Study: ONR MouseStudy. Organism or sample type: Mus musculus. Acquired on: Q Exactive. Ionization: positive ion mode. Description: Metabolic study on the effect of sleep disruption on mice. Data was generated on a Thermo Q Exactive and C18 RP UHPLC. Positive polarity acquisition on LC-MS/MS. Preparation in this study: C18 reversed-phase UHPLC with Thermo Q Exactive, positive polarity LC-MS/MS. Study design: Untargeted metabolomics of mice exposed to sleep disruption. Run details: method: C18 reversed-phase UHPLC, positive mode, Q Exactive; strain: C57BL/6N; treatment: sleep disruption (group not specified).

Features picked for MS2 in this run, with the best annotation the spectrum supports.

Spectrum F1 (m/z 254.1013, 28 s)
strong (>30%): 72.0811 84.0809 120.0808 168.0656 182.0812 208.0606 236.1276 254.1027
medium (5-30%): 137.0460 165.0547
Likely formula C12H15NO5 ([M+H]+, ion C12H16NO5+). Confidence 0.92.
Peaks: 72.0811: C4H10N+; 84.0809: C5H10N+; 120.0808: C8H10N+; 165.0547: C9H9O3+; 168.0656: C8H10NO3+; 182.0812: C9H12NO3+; 208.0606: C10H10NO4+; 254.1027: precursor

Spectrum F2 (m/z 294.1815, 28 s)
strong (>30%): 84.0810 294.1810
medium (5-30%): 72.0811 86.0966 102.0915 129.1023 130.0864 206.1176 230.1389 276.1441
Likely formula C15H23N3O3 ([M+H]+, ion C15H24N3O3+). Confidence 0.93.
Candidates for C15H23N3O3 [M+H]+, with the chance of each: 0.47 Lysylphenylalanine, NCCCCC(N)C(=O)NC(Cc1ccccc1)C(=O)O; 0.11 phenylalanyllysine, NCCCCC(NC(=O)C(N)Cc1ccccc1)C(=O)O; 0.42 none of these
Peaks: 72.0811: C4H10N+; 84.0810: C5H10N+; 86.0966: C5H12N+; 102.0915: C5H12NO+; 129.1023: C6H13N2O+; 130.0864: C6H12NO2+; 206.1176: C12H16NO2+; 294.1810: precursor

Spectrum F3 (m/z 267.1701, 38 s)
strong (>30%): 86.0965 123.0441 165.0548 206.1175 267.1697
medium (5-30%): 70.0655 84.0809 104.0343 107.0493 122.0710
Likely formula C14H22N2O3 ([M+H]+, ion C14H23N2O3+). Confidence 0.73.
Candidates for C14H22N2O3 [M+H]+, with the chance of each: 0.26 N-(5-aminopentyl)-3-(3,4-dihydroxyphenyl)propanamide, NCCCCCNC(=O)CCc1ccc(O)c(O)c1; 0.05 NCCCCCNC(Cc1ccc(O)cc1)C(=O)O (in silico); 0.69 none of these
Peaks: 70.0655: C4H8N+; 84.0809: C5H10N+; 86.0965: C5H12N+; 104.0343: C3H6NO3+; 107.0493: C7H7O+; 123.0441: C7H7O2+; 165.0548: C9H9O3+; 206.1175: C12H16NO2+; 267.1697: precursor

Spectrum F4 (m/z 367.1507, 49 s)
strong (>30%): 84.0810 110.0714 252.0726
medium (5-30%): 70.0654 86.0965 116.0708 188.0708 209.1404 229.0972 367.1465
Likely formula C17H22N2O7 ([M+H]+, ion C17H23N2O7+). Confidence 0.92.
Peaks: 70.0654: C4H8N+; 84.0810: C5H10N+; 86.0965: C5H12N+; 116.0708: C5H10NO2+; 188.0708: C11H10NO2+; 209.1404: C12H19NO2+•; 229.0972: C13H13N2O2+; 252.0726: C11H12N2O5+•; 367.1465: precursor

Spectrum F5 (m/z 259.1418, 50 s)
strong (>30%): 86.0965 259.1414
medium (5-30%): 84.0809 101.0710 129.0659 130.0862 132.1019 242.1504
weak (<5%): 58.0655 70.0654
Likely formula C13H20N2O2 ([M+Na]+, ion C13H20N2NaO2+). This ion alone may not settle the call. Confidence 0.90.
Peaks: 58.0655: C3H8N+; 70.0654: C4H8N+; 84.0809: C5H10N+; 86.0965: C5H12N+; 101.0710: C4H9N2O+; 129.0659: C5H9N2O2+; 130.0862: C6H12NO2+; 132.1019: C6H14NO2+; 259.1414: precursor
